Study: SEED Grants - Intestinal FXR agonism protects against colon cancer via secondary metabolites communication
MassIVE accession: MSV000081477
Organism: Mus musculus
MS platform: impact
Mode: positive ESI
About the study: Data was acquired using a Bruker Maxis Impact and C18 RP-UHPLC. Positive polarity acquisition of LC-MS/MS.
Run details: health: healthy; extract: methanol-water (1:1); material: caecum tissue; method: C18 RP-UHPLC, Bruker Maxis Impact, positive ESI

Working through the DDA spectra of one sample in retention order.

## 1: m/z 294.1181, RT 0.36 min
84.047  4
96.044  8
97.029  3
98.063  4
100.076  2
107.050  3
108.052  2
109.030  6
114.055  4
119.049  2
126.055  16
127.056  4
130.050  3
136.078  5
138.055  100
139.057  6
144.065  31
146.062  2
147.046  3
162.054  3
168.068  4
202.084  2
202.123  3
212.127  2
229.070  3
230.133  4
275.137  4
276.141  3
Ion C11H20NO8+, likely [M+H]+ of C11H19NO8; structure open. Likely class: Organooxygen compounds.
Ranked candidates for C11H19NO8 [M+H]+: N-Acetylmuramic Acid, CC(=O)NC1C(O)OC(CO)C(O)C1OC(C)C(=O)O, p=0.49 | not listed, p=0.51
Annotated peaks: 96.044 C5H6NO+ (C6H14O7 lost) | 109.030 C6H5O2+ (C5H15NO6 lost) | 126.055 C6H8NO2+ (C5H12O6 lost) | 138.055 C7H8NO2+ (C4H12O6 lost) | 144.065 C6H10NO3+ (C5H10O5 lost)

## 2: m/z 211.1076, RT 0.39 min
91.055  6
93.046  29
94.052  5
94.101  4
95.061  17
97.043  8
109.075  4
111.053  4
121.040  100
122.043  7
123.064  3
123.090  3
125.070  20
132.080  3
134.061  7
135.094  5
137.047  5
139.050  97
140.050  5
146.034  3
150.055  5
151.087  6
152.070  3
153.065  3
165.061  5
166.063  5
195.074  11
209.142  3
Ion C10H15N2O3+, likely [M+H]+ of C10H14N2O3; structure open.
Ranked candidates for C10H14N2O3 [M+H]+: COCCCOC(=O)C=Cc1cnc[nH]1 (in silico), p=0.12 | CC(O)C(C)OC(=O)C=Cc1cnc[nH]1 (in silico), p=0.03 | not listed, p=0.85
Annotated peaks: 91.055 C7H7+ (C3H8N2O3 lost) | 93.046 C5H5N2+ (C5H10O3 lost) | 95.061 C5H7N2+ (C5H8O3 lost) | 121.040 C6H5N2O+ (C4H10O2 lost) | 125.070 C6H9N2O+ (C4H6O2 lost) | 134.061 C8H8NO+ (C2H7NO2 lost) | 139.050 C6H7N2O2+ (C4H8O lost) | 140.050 C10H6N+ (H9NO3 lost) | 150.055 C8H8NO2+ (C2H7NO lost) | 151.087 C8H11N2O+ (C2H4O2 lost)

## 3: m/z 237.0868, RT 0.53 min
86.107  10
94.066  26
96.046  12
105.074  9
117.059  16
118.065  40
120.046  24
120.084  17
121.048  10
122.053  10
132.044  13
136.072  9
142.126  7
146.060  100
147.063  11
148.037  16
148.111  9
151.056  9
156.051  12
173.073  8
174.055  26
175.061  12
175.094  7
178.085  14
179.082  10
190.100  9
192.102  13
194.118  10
The ion is C11H13N2O4+.
Ranked candidates for C11H12N2O4 [M+H]+: Formylkynurenine, NC(CC(=O)c1ccccc1NC=O)C(=O)O, p=0.28 | 4-(2-aminophenyl)-2-formamido-4-oxobutanoic acid, Nc1ccccc1C(=O)CC(NC=O)C(=O)O, p=0.16 | not listed, p=0.56
Annotated peaks: 94.066 C6H8N+ (C5H5NO4 lost) | 96.046 C5H6NO+ (C6H7NO3 lost) | 118.065 C8H8N+ (C3H5NO4 lost) | 132.044 C8H6NO+ (C3H7NO3 lost) | 146.060 C9H8NO+ (C2H5NO3 lost) | 174.055 C10H8NO2+ (CH5NO2 lost) | 178.085 C10H12NO2+ (CHNO2 lost) | 179.082 C9H11N2O2+ (C2H2O2 lost)

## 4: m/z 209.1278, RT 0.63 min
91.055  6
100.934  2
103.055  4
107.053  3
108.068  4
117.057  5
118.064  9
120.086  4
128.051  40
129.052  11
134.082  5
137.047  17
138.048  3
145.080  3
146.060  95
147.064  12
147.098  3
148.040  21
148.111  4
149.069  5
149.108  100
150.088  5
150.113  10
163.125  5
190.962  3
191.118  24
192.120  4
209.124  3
The ion is C11H17N2O2+.
Annotated peaks: 91.055 C7H7+ (C4H10N2O2 lost) | 103.055 C8H7+ (C3H10N2O2 lost) | 118.064 C8H8N+ (C3H9NO2 lost) | 128.051 C9H6N+ (C2H11NO2 lost) | 146.060 C9H8NO+ (C2H9NO lost) | 149.108 C9H13N2+ (C2H4O2 lost) | 191.118 C11H15N2O+ (H2O lost)

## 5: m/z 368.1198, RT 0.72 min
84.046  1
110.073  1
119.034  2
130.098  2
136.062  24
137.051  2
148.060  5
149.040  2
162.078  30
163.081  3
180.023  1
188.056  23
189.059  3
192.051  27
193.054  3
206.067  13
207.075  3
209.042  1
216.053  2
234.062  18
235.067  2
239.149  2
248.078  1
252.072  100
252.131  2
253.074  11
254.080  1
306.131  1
Ion C14H18N5O7+, likely [M+H]+ of C14H17N5O7; structure open. Likely class: Purine nucleosides.
Ranked candidates for C14H17N5O7 [M+H]+: O=C(O)CC(Nc1ncnc2c1ncn2C1CC(O)C(CO)O1)C(=O)O (in silico), p=0.21 | not listed, p=0.79
Annotated peaks: 148.060 C5H10NO4+ | 206.067 C8H8N5O2+ (C6H10O5 lost) | 252.072 C9H10N5O4+ (C5H8O3 lost)

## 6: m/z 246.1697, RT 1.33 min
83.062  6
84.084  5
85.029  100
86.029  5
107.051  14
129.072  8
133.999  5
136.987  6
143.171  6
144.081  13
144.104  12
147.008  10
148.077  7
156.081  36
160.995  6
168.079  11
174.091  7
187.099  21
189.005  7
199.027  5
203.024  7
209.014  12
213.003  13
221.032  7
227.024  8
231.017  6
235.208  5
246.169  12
The ion is C12H24NO4+.
Annotated peaks: 85.029 C4H5O2+ (C8H19NO2 lost) | 144.081 C10H10N+ (C2H14O4 lost) | 148.077 C9H10NO+ (C3H14O3 lost) | 246.169 C12H24NO4+ precursor

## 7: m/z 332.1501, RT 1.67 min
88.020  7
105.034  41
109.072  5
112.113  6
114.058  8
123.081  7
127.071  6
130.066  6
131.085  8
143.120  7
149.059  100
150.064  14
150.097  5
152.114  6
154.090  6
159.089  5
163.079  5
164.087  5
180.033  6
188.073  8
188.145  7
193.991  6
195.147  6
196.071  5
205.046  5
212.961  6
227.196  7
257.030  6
The ion is C18H22NO5+.
Annotated peaks: 105.034 C7H5O+ | 112.113 C7H14N+ | 123.081 C8H11O+ | 130.066 C9H8N+ | 131.085 C10H11+ | 149.059 C9H9O2+ (C9H13NO3 lost) | 188.145 C13H18N+ (C5H4O5 lost)

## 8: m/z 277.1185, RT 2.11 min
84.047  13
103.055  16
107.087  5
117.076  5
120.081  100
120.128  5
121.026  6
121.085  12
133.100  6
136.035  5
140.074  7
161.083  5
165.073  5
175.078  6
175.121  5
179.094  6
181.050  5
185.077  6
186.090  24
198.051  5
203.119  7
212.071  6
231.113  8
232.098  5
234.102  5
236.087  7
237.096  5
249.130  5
Ion C14H17N2O4+, likely [M+H]+ of C14H16N2O4; structure open.
Ranked candidates for C14H18N2O5 [M+H-H2O]+: Glutamylphenylalanine, NC(CCC(=O)NC(Cc1ccccc1)C(=O)O)C(=O)O, p=0.11 | not listed, p=0.89
Annotated peaks: 103.055 C8H7+ (C6H10N2O4 lost) | 107.087 C8H11+ (C6H6N2O4 lost) | 120.081 C8H10N+ (C6H7NO4 lost) | 121.026 C2H5N2O4+ (C12H12 lost) | 181.050 C9H9O4+ (C5H8N2 lost) | 203.119 C12H15N2O+ (C2H2O3 lost) | 212.071 C13H10NO2+ (CH7NO2 lost) | 231.113 C13H15N2O2+ (CH2O2 lost) | 232.098 C13H14NO3+ (CH3NO lost)

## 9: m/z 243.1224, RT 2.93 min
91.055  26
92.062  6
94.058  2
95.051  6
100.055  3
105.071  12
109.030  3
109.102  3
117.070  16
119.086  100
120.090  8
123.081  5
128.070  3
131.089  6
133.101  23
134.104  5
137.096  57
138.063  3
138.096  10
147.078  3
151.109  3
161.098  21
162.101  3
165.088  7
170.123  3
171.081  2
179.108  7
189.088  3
Ion C12H19O5+, likely [M+H]+ of C12H18O5; structure open.
Annotated peaks: 91.055 C7H7+ (C5H12O5 lost) | 105.071 C8H9+ (C4H10O5 lost) | 117.070 C9H9+ (C3H10O5 lost) | 119.086 C9H11+ (C3H8O5 lost) | 123.081 C8H11O+ (C4H8O4 lost) | 133.101 C10H13+ (C2H6O5 lost) | 137.096 C9H13O+ (C3H6O4 lost) | 161.098 C11H13O+ (CH6O4 lost) | 179.108 C11H15O2+ (CH2O2 + H2O lost)

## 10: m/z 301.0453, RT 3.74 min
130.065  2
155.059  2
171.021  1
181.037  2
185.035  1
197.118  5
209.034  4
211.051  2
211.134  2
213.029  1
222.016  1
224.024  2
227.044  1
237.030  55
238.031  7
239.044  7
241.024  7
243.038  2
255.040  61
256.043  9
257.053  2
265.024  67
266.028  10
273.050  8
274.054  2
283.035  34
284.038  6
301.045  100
The ion is C14H9N2O6+.
Annotated peaks: 255.040 C13H7N2O4+ (CH2O2 lost) | 273.050 C13H9N2O5+ (CO lost) | 301.045 C14H9N2O6+ precursor

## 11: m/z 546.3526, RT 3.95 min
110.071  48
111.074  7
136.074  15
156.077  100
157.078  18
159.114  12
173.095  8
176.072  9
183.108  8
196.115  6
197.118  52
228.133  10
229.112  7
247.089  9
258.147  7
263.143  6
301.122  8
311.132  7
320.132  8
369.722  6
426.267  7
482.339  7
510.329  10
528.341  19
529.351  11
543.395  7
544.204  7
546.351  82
Ion C30H48N3O6+, likely [M+H]+ of C30H47N3O6; structure open.
Ranked candidates for C30H47N3O6 [M+H]+: CC(CCC(=O)O)C1CCC2C3C(O)CC4CC(NC(Cc5cnc[nH]5)C(=O)O)CCC4(C)C3CC(O)C12C, p=0.14 | His-bMCA, CC(CCC(=O)NC(Cc1cnc[nH]1)C(=O)O)C1CCC2C3C(O)C(O)C4CC(O)CCC4(C)C3CCC12C (in silico), p=0.11 | His-CA, CC(CCC(=O)NC(Cc1cnc[nH]1)C(=O)O)C1CCC2C3C(O)CC4CC(O)CCC4(C)C3CC(O)C12C, p=0.10 | not listed, p=0.65
Annotated peaks: 110.071 C5H8N3+ | 156.077 C6H10N3O2+ | 159.114 C7H15N2O2+ | 176.072 C10H10NO2+ | 197.118 C11H17O3+ | 228.133 C10H18N3O3+ | 247.089 C16H11N2O+ | 263.143 C19H19O+ | 426.267 C26H36NO4+ (C4H12N2O2 lost) | 482.339 C29H44N3O3+ (CH2O2 + H2O lost) | 528.341 C30H46N3O5+ (H2O lost) | 546.351 C30H48N3O6+ precursor

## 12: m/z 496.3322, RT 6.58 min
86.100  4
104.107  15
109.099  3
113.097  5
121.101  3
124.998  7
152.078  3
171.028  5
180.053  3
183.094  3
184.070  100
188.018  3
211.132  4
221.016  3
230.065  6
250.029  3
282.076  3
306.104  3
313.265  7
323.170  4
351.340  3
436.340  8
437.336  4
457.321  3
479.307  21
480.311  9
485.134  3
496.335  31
Formula only (level 4): C24H47N3O6, [M+Na]+.
Annotated peaks: 104.107 C5H14NO+ | 113.097 C7H13O+ | 124.998 C4HN2O3+ | 184.070 C5H11N3NaO3+ | 313.265 C21H33N2+ (C3H14NNaO6 lost) | 479.307 C24H44N2NaO6+ (NH3 lost) | 496.335 C24H47N3NaO6+ precursor

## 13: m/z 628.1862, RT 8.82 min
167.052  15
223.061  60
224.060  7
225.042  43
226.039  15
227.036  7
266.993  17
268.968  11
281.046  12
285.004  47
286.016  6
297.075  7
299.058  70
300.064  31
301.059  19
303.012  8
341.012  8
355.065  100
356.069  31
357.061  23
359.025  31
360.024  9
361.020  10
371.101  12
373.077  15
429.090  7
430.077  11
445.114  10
The ion is C27H34NO16+.
Annotated peaks: 223.061 C11H11O5+ | 281.046 C16H9O5+ | 297.075 C17H13O5+ | 355.065 C15H15O10+ | 357.061 C18H13O8+ | 359.025 C13H11O12+ | 361.020 C16H9O10+ | 373.077 C15H17O11+ | 429.090 C14H21O15+ (C13H13NO lost) | 445.114 C22H21O10+ (C5H13NO6 lost)

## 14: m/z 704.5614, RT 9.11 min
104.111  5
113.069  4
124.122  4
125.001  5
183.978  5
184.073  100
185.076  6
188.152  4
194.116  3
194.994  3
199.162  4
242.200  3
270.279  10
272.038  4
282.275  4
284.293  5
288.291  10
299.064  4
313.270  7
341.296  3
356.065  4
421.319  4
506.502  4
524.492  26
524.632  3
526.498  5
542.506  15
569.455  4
ether phosphatidylcholine; PC O-31:1; C39H78NO7P; [M+H]+.
Annotated peaks: 125.001 C2H6O4P+ | 184.073 C5H15NO4P+ | 270.279 C17H36NO+ | 288.291 C17H38NO2+

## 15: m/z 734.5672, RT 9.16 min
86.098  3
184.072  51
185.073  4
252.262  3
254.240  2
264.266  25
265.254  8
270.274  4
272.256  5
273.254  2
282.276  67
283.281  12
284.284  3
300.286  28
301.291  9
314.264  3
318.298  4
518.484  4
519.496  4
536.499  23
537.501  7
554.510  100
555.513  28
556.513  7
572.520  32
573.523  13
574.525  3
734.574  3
Lipid: PC 32:0 (C40H80NO8P, [M+H]+).
Annotated peaks: 265.254 C18H33O+ | 572.520 C34H71NO3P+ (C6H10O5 lost) | 734.574 C40H81NO8P+ precursor

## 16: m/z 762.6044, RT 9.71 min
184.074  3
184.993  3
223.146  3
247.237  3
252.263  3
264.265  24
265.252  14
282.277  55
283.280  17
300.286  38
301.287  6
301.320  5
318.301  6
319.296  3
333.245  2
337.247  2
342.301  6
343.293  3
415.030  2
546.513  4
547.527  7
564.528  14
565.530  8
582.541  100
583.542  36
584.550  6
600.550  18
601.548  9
The ion is C42H84NO10+. Likely class: Sphingolipids.
Annotated peaks: 265.252 C18H33O+ | 318.301 C18H40NO3+ | 342.301 C20H40NO3+ | 546.513 C32H68NO5+

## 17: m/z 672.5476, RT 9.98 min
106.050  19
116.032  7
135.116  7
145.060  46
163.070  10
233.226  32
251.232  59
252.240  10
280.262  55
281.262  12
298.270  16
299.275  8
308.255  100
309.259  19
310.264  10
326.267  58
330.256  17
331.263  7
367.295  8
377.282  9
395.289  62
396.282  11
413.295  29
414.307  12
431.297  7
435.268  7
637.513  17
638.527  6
Ion C37H74N3O7+, likely [M+NH4]+ of C37H70N2O7; structure open. Likely class: Carboxylic acids and derivatives.
Ranked candidates for C37H70N2O7 [M+NH4]+: CC(C)CCCCCCCCCCCC(=O)OC(CCCCCCCCCCCC(C)C)CC(=O)NCC(=O)NC(CO)C(=O)O, p=0.46 | NAGlySer 15:0/17:0, CCCCCCCCCCCCCCC(=O)OC(CCCCCCCC)CCCCCCCC(=O)NCC(=O)NC(CO)C(=O)O, p=0.08 | not listed, p=0.46
Annotated peaks: 106.050 C3H8NO3+ | 135.116 C10H15+ | 145.060 C5H9N2O3+ | 163.070 C5H11N2O4+ | 233.226 C17H29+ | 280.262 C18H34NO+ | 308.255 C14H34N3O4+ | 326.267 C19H36NO3+ | 330.256 C20H32N3O+ | 331.263 C22H35O2+ | 367.295 C21H39N2O3+ | 637.513 C37H69N2O6+ (H2O + NH3 lost)
